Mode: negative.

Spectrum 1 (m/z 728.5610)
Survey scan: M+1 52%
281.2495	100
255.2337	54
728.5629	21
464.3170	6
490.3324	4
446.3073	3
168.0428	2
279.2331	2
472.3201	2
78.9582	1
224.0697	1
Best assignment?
Likely formula C41H80NO7P ([M-H]-, ion C41H79NO7P-). Likely class: Glycerophospholipids. (p = 0.94). Retention time: 660 s. Energy setting: 25.
Peaks: 728.5629 C41H79NO7P- (precursor); 464.3170 C23H47NO6P-; 281.2495 C18H33O2-; 255.2337 C16H31O2-

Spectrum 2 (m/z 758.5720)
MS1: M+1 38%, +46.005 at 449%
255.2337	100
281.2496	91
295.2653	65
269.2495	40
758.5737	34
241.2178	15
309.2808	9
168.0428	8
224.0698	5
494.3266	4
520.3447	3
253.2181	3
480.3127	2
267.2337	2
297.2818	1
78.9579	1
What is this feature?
Likely formula C42H82NO8P ([M-H]-, ion C42H81NO8P-). Likely class: Glycerophospholipids. (p = 0.95). Retention time: 662 s. Energy setting: 25.
Peaks: 758.5737 C42H81NO8P- (precursor); 309.2808 C20H37O2-; 295.2653 C19H35O2-; 281.2496 C18H33O2-; 269.2495 C17H33O2-; 255.2337 C16H31O2-; 241.2178 C15H29O2-; 224.0698 C7H15NO5P-; 168.0428 C4H11NO4P-

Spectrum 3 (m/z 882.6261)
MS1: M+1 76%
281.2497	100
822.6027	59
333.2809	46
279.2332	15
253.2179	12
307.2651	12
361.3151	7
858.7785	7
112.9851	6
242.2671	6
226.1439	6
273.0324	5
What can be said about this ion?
[M+HCOO]- of PC 18:1_22:3, C48H88NO8P (rule-based lipid annotation). Chain lengths come from the fragments; sn-positions and double-bond positions are open. Retention time: 660 s. Energy setting: 25.
Peaks: 822.6027 C47H85NO8P- loss of C2H4O2; 333.2809 C22H37O2-; 307.2651 C20H35O2-; 281.2497 C18H33O2-; 279.2332 C18H31O2-; 273.0324 C14H10O4P-; 253.2179 C16H29O2-

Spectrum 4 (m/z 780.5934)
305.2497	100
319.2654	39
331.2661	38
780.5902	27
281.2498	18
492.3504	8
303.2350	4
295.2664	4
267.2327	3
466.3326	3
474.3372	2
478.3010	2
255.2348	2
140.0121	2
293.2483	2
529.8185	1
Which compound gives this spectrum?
Likely formula C45H84NO7P ([M-H]-, ion C45H83NO7P-). Likely class: Glycerophospholipids. (p = 0.93). Retention time: 662 s. Energy setting: 25.
Peaks: 780.5902 C45H83NO7P- (precursor); 331.2661 C22H35O2-; 319.2654 C21H35O2-; 305.2497 C20H33O2-; 281.2498 C18H33O2-

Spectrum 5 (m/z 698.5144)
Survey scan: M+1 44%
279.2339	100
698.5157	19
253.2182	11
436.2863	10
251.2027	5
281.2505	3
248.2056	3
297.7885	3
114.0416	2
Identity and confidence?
Likely formula C39H74NO7P ([M-H]-, ion C39H73NO7P-). Likely class: Glycerophospholipids. (p = 0.98). Retention time: 661 s. Energy setting: 25.
Peaks: 698.5157 C39H73NO7P- (precursor); 279.2339 C18H31O2-; 253.2182 C16H29O2-; 251.2027 C16H27O2-

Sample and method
Source: Homo sapiens
MS platform: ABI Sciex 6600 TripleTOF
Material: Cultured cells
Strain: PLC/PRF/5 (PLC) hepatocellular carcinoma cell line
Genotype: circLARP2 knockout
Sample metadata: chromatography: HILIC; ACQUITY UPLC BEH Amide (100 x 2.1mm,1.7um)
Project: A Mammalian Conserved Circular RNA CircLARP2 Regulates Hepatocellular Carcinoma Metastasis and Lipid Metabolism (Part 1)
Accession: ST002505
